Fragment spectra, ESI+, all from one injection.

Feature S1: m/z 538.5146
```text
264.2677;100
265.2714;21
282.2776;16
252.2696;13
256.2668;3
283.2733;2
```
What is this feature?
Characteristic ions: 264.2677 d18:1 sphingoid base. Cer 18:1;O2/16:0, C34H67NO3, [M+H]+ (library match). Double-bond positions are not determined. (ceramide). tR 9.3 min.

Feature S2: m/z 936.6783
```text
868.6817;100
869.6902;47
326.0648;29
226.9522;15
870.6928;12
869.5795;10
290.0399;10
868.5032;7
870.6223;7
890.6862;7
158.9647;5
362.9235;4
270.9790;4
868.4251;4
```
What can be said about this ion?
Not annotated. tR 10.6 min.

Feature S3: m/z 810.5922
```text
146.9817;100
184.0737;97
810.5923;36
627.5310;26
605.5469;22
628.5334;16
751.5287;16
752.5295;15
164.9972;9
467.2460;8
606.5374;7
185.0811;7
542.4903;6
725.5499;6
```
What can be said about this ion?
Assigned ions: 751.5287 C41H77NaO8P+, 146.9817 C2H5NaO4P+. Ion formula C44H86NNaO8P+; adduct and structure open. Likely class: Glycerophospholipids. (p = 0.95). tR 8.8 min.

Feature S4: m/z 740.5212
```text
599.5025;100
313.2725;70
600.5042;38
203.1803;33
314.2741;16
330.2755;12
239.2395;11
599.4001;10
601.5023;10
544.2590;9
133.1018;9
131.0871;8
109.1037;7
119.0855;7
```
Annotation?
Fragments: 599.5025 C39H67O4+, 313.2725 C19H37O3+, 239.2395 C16H31O+, 203.1803 C15H23+, 133.1018 C10H13+, 131.0871 C10H11+. [M+H]+ of PE 36:4, C41H74NO8P (rule-based lipid annotation). tR 12.2 min.

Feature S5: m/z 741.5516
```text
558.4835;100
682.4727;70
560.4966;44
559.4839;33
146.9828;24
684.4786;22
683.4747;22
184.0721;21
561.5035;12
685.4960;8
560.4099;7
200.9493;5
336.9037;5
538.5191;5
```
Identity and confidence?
Fragments: 685.4960 C35H71N2NaO7P+, 146.9828 C2H5NaO4P+. [M+Na]+ of SM 34:1;O3, C39H79N2O7P. (p = 0.91). tR 8.4 min.

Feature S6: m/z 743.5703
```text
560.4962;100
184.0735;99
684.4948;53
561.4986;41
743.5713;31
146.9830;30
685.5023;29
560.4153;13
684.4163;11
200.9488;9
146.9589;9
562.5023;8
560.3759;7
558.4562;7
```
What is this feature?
Ion formula C39H81N2NaO7P+; adduct and structure open. (p = 0.96). tR 8.2 min.

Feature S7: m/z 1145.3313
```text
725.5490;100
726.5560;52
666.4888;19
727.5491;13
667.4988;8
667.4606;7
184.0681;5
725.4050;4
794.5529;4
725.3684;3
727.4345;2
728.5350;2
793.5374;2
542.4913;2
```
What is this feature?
No confident match or formula. tR 8.7 min.

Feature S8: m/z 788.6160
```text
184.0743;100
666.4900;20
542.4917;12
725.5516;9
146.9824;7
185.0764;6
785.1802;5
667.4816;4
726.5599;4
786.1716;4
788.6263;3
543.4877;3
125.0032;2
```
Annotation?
Ion C44H87NO8P+, likely [M+H]+ of C44H86NO8P; structure open. Likely class: Glycerophospholipids. (p = 0.98). tR 9.0 min.

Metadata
Source given for the study: animalia
MS platform: maXis
Preparation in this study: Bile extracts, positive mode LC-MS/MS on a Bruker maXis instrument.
Method: positive mode LC-MS/MS, maXis
Material: bile
Project: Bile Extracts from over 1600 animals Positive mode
